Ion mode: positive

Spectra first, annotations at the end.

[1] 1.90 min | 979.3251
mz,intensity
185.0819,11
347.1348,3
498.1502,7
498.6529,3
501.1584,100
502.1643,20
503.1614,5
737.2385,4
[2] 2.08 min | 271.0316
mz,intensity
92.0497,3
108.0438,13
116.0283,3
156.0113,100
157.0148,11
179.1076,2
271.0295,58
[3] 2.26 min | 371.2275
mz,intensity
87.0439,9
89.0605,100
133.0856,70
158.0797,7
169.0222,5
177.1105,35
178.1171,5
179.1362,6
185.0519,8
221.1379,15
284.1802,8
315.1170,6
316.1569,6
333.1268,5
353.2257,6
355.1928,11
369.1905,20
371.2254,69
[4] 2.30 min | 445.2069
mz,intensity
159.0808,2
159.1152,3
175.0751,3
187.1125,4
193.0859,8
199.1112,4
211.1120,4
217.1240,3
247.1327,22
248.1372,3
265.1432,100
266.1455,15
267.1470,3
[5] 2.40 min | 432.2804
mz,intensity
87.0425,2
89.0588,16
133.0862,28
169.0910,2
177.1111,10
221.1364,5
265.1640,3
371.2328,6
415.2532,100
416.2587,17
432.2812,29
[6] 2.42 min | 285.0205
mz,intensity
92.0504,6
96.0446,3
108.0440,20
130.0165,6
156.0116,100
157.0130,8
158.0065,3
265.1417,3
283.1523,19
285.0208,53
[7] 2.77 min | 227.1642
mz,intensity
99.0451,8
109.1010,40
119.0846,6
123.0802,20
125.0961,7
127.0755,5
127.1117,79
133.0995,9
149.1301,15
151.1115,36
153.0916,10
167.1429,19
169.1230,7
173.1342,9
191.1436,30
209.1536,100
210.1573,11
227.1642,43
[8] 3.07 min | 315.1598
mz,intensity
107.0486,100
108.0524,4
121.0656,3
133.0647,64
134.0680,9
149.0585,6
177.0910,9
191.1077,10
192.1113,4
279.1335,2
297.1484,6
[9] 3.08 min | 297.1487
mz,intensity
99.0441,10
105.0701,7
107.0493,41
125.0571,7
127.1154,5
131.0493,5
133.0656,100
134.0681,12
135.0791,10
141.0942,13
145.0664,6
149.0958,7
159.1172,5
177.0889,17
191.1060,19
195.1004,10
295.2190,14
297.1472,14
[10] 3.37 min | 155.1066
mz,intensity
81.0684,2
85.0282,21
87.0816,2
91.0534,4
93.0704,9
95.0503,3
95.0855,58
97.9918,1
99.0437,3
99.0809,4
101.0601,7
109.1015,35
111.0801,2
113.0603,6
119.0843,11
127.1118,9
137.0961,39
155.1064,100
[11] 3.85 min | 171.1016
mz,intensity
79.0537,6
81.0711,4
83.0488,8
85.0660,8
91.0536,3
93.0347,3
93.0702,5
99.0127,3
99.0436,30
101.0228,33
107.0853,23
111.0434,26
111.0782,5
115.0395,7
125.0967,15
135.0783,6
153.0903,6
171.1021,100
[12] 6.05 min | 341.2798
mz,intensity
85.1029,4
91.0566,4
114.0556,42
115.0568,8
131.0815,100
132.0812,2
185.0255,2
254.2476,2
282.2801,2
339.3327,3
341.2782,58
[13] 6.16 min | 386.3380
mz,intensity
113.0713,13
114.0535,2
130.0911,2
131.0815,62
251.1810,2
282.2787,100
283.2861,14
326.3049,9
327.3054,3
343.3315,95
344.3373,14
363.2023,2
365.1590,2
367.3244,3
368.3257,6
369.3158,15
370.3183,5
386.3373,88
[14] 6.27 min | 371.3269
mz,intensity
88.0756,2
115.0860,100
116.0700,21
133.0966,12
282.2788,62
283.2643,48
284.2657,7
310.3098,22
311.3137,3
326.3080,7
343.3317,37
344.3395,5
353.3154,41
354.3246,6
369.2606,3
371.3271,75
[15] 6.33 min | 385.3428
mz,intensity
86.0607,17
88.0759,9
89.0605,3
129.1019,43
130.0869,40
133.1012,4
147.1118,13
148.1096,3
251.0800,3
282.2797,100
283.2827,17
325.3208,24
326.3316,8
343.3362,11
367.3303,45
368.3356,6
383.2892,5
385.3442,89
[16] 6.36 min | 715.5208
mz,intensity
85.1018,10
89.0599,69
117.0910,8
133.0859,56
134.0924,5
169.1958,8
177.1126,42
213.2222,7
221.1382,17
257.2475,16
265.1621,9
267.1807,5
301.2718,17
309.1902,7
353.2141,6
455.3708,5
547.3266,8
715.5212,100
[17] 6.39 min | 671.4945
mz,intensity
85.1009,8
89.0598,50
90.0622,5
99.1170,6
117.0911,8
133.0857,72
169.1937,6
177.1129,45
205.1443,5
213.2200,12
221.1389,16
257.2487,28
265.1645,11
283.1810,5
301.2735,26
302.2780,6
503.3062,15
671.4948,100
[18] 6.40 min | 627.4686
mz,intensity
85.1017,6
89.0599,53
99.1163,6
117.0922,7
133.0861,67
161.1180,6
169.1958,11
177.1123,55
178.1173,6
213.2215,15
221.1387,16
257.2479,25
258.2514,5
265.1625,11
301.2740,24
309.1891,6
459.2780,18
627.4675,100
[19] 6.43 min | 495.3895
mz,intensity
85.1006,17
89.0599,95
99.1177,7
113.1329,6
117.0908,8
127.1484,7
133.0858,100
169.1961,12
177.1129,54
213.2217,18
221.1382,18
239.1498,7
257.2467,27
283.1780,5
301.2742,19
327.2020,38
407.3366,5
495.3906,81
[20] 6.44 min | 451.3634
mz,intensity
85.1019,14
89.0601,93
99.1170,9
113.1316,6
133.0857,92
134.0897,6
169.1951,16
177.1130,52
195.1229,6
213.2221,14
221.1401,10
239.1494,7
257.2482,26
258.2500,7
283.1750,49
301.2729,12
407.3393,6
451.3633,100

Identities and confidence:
1 (979.3251): Composition C40H60NaO26+; not identified further. (p = 0.97)
2 (271.0316): Neutral formula C9H10N4O2S2 ([M+H]+); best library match sulfamethizole, SMILES Cc1nnc(NS(=O)(=O)c2ccc(N)cc2)s1. No standard was run, so an isomer is possible.
Assigned peaks: m/z 92.0497 C6H6N+; m/z 108.0438 C6H6NO+; m/z 116.0283 C3H6N3S+; m/z 156.0113 C6H6NO2S+; m/z 271.0295 precursor
3 (371.2275): Composition C16H35O9+; not identified further.
Assigned peaks: m/z 87.0439 C4H7O2+; m/z 89.0605 C4H9O2+; m/z 133.0856 C6H13O3+; m/z 221.1379 C10H21O5+; m/z 371.2254 precursor
4 (445.2069): C21H32O10, [M+H]+: CC(C=CC1(O)C2(C)COC1(C)CC(OC1OC(CO)C(O)C(O)C1O)C2)=CC(=O)O or an isomer (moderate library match).
Assigned peaks: m/z 187.1125 C13H15O+; m/z 193.0859 C11H13O3+; m/z 199.1112 C14H15O+; m/z 211.1120 C15H15O+; m/z 247.1327 C15H19O3+; m/z 265.1432 C15H21O4+
5 (432.2804): Composition C18H42NO10+; not identified further. Another ion of the same compound would help confirm this.
Assigned peaks: m/z 89.0588 C4H9O2+; m/z 133.0862 C6H13O3+; m/z 415.2532 C18H39O10+ (NH3 lost); m/z 432.2812 precursor
6 (285.0205): [M+H]+ of Sulfachloropyridazine (C10H9ClN4O2S); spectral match. Nc1ccc(S(=O)(=O)Nc2ccc(Cl)nn2)cc1 Ambiguous: Sulfaclozine (Nc1ccc(S(=O)(=O)Nc2cncc(Cl)n2)cc1) fits too.
Assigned peaks: m/z 92.0504 C6H6N+; m/z 108.0440 C6H6NO+; m/z 130.0165 C4H5ClN3+; m/z 156.0116 C6H6NO2S+; m/z 285.0208 precursor
7 (227.1642): Ion C13H23O3+, likely [M+H]+ of C13H22O3; structure open.
Assigned peaks: m/z 99.0451 C5H7O2+; m/z 109.1010 C8H13+; m/z 119.0846 C9H11+; m/z 123.0802 C8H11O+; m/z 125.0961 C8H13O+; m/z 127.0755 C7H11O2+; m/z 127.1117 C8H15O+; m/z 151.1115 C10H15O+ (C3H8O2 lost); m/z 153.0916 C9H13O2+ (C4H10O lost); m/z 167.1429 C11H19O+ (C2H4O2 lost); m/z 169.1230 C10H17O2+ (C3H6O lost); m/z 191.1436 C13H19O+ (2 H2O lost); m/z 209.1536 C13H21O2+ (H2O lost); m/z 227.1642 precursor
Ranked candidates for C13H22O3 [M+H]+: 19% 6,6-dimethyl-2,5,10-undecanetrione, CC(=O)CCCC(C)(C)C(=O)CCC(C)=O; 81% not listed
8 (315.1598): [M+H]+ of C19H22O4. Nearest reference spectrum Platyphyllonol, O=C(CCc1ccc(O)cc1)CC(O)CCc1ccc(O)cc1; the fit is partial, so an isomer is as likely.
Assigned peaks: m/z 107.0486 C7H7O+; m/z 121.0656 C8H9O+; m/z 133.0647 C9H9O+
9 (297.1487): Composition C19H21O3+; not identified further.
Assigned peaks: m/z 99.0441 C5H7O2+; m/z 105.0701 C8H9+; m/z 107.0493 C7H7O+; m/z 131.0493 C9H7O+; m/z 133.0656 C9H9O+; m/z 149.0958 C10H13O+; m/z 159.1172 C12H15+; m/z 191.1060 C12H15O2+; m/z 297.1472 precursor
10 (155.1066): Composition C9H15O2+; not identified further.
Assigned peaks: m/z 85.0282 C4H5O2+ (C5H10 lost); m/z 91.0534 C7H7+ (C2H8O2 lost); m/z 93.0704 C7H9+ (C2H6O2 lost); m/z 95.0855 C7H11+ (C2H4O2 lost); m/z 99.0437 C5H7O2+ (C4H8 lost); m/z 99.0809 C6H11O+ (C3H4O lost); m/z 101.0601 C5H9O2+ (C4H6 lost); m/z 109.1015 C8H13+ (CH2O2 lost); m/z 113.0603 C6H9O2+ (C3H6 lost); m/z 127.1118 C8H15O+ (CO lost); m/z 137.0961 C9H13O+ (H2O lost); m/z 155.1064 precursor
11 (171.1016): Composition C9H15O3+; not identified further. (p = 1.00).
Assigned peaks: m/z 79.0537 C6H7+ (C3H8O3 lost); m/z 83.0488 C5H7O+ (C4H8O2 lost); m/z 91.0536 C7H7+ (C2H8O3 lost); m/z 93.0702 C7H9+ (C2H6O3 lost); m/z 99.0436 C5H7O2+ (C4H8O lost); m/z 101.0228 C4H5O3+ (C5H10 lost); m/z 107.0853 C8H11+ (CH2O2 + H2O lost); m/z 111.0434 C6H7O2+ (C3H8O lost); m/z 115.0395 C5H7O3+ (C4H8 lost); m/z 125.0967 C8H13O+ (CH2O2 lost); m/z 153.0903 C9H13O2+ (H2O lost); m/z 171.1021 precursor
12 (341.2798): Ion C19H37N2O3+, likely [M+H]+ of C19H36N2O3; structure open. (p = 0.90).
Assigned peaks: m/z 114.0556 C5H8NO2+; m/z 131.0815 C5H11N2O2+; m/z 341.2782 precursor
13 (386.3380): Ion C21H44N3O3+, likely [M+H]+ of C21H43N3O3; structure open. (p = 0.97).
Assigned peaks: m/z 113.0713 C5H9N2O+; m/z 131.0815 C5H11N2O2+; m/z 282.2787 C18H36NO+; m/z 326.3049 C20H40NO2+ (CH4N2O lost); m/z 343.3315 C20H43N2O2+ (HNCO lost); m/z 368.3257 C21H42N3O2+ (H2O lost); m/z 386.3373 precursor
Ranked candidates for C21H43N3O3 [M+H]+: 21% CCCCCCCCCCCCCCCC(=O)NCCN(CCO)C(N)=O (in silico); 79% not listed
14 (371.3269): Composition C21H43N2O3+; not identified further.
Assigned peaks: m/z 115.0860 C5H11N2O+; m/z 116.0700 C5H10NO2+; m/z 133.0966 C5H13N2O2+; m/z 282.2788 C18H36NO+ (C3H7NO2 lost); m/z 283.2643 C18H35O2+ (C3H8N2O lost); m/z 310.3098 C20H40NO+ (CH3NO2 lost); m/z 343.3317 C20H43N2O2+ (CO lost); m/z 353.3154 C21H41N2O2+ (H2O lost); m/z 371.3271 precursor
15 (385.3428): Ion C22H45N2O3+, likely [M+H]+ of C22H44N2O3; structure open.
Assigned peaks: m/z 86.0607 C4H8NO+; m/z 88.0759 C4H10NO+; m/z 129.1019 C6H13N2O+; m/z 130.0869 C6H12NO2+; m/z 282.2797 C18H36NO+; m/z 325.3208 C20H41N2O+ (C2H4O2 lost); m/z 367.3303 C22H43N2O2+ (H2O lost); m/z 385.3442 precursor
Ranked candidates for C22H44N2O3 [M+H]+: 16% CCCCCCCCCCCCCCCC(=O)NCCN(CCO)C(C)=O (in silico); 84% not listed
16 (715.5208): Ion C36H75O13+, likely [M+H]+ of C36H74O13; structure open. Likely class: Organooxygen compounds. (p = 0.95).
Assigned peaks: m/z 85.1018 C6H13+; m/z 89.0599 C4H9O2+; m/z 117.0910 C6H13O2+; m/z 133.0859 C6H13O3+; m/z 169.1958 C12H25+; m/z 177.1126 C8H17O4+; m/z 213.2222 C14H29O+; m/z 221.1382 C10H21O5+; m/z 257.2475 C16H33O2+; m/z 267.1807 C12H27O6+; m/z 309.1902 C14H29O7+; m/z 715.5212 precursor
Ranked candidates for C36H74O13 [M+H]+: 30% CCCCCCCCCCCCOCCOCCOCCOCCOCCOCCOCCOCCOCCOCCOCCOCCO; 70% not listed
17 (671.4945): Ion C34H71O12+, likely [M+H]+ of C34H70O12; structure open. (p = 0.95).
Assigned peaks: m/z 85.1009 C6H13+; m/z 89.0598 C4H9O2+; m/z 99.1170 C7H15+; m/z 117.0911 C6H13O2+; m/z 133.0857 C6H13O3+; m/z 177.1129 C8H17O4+; m/z 205.1443 C10H21O4+; m/z 221.1389 C10H21O5+; m/z 257.2487 C16H33O2+; m/z 265.1645 C12H25O6+; m/z 301.2735 C18H37O3+; m/z 503.3062 C22H47O12+; m/z 671.4948 precursor
Ranked candidates for C34H70O12 [M+H]+: 45% CCCCCCCCCCCCOCCOCCOCCOCCOCCOCCOCCOCCOCCOCCOCCO; 55% not listed
18 (627.4686): Ion C32H67O11+, likely [M+H]+ of C32H66O11; structure open. (p = 0.98).
Assigned peaks: m/z 85.1017 C6H13+; m/z 89.0599 C4H9O2+; m/z 99.1163 C7H15+; m/z 133.0861 C6H13O3+; m/z 161.1180 C8H17O3+; m/z 169.1958 C12H25+; m/z 177.1123 C8H17O4+; m/z 213.2215 C14H29O+; m/z 221.1387 C10H21O5+; m/z 257.2479 C16H33O2+; m/z 301.2740 C18H37O3+; m/z 459.2780 C20H43O11+; m/z 627.4675 precursor
Ranked candidates for C32H66O11 [M+H]+: 46% CCCCCCCCCCCCOCCOCCOCCOCCOCCOCCOCCOCCOCCOCCO; 54% not listed
19 (495.3895): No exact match. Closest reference: Laureth-5, CCCCCCCCCCCCOCCOCCOCCOCCOCCO ([M+H]+ 407.3367), shifted by +88.0524 (+C4H8O2). So [M+H]+ of C26H54O8. The formula is firmer than the structure.
Assigned peaks: m/z 85.1006 C6H13+; m/z 89.0599 C4H9O2+; m/z 99.1177 C7H15+; m/z 113.1329 C8H17+; m/z 117.0908 C6H13O2+; m/z 127.1484 C9H19+; m/z 133.0858 C6H13O3+; m/z 169.1961 C12H25+; m/z 177.1129 C8H17O4+; m/z 221.1382 C10H21O5+; m/z 239.1498 C10H23O6+; m/z 257.2467 C16H33O2+; m/z 327.2020 C14H31O8+; m/z 407.3366 C22H47O6+ (C4H8O2 lost); m/z 495.3906 precursor
20 (451.3634): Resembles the [M+H]+ spectrum of Laureth-5 (CCCCCCCCCCCCOCCOCCOCCOCCOCCO, m/z 407.3367); the precursor differs by +C2H4O. That gives C24H50O7 ([M+H]+). The scaffold is a hypothesis.
Assigned peaks: m/z 85.1019 C6H13+; m/z 99.1170 C7H15+; m/z 113.1316 C8H17+; m/z 169.1951 C12H25+; m/z 195.1229 C8H19O5+; m/z 213.2221 C14H29O+; m/z 239.1494 C10H23O6+; m/z 283.1750 C12H27O7+; m/z 451.3633 precursor
